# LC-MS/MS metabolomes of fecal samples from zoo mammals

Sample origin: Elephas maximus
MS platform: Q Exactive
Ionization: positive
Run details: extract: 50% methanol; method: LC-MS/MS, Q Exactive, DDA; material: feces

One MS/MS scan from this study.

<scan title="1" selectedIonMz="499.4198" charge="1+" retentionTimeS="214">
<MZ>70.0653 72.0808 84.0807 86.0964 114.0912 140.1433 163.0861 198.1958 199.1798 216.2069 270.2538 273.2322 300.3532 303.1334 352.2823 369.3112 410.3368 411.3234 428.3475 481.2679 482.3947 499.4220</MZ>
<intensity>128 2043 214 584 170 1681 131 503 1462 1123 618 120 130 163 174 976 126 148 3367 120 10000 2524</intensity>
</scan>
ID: Likely formula C27H54N4O4 ([M+H]+, ion C27H55N4O4+). Confidence 0.81.
Peak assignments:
- 499.4220 precursor
- 482.3947 C27H52N3O4+ loss of NH3
- 428.3475 C23H46N3O4+ loss of C4H9N
- 369.3112 C21H41N2O3+ loss of C6H14N2O
- 270.2538 C15H32N3O+
- 216.2069 C11H26N3O+
- 199.1798 C11H23N2O+
- 198.1958 C11H24N3+
- 140.1433 C9H18N+
- 86.0964 C5H12N+
- 72.0808 C4H10N+
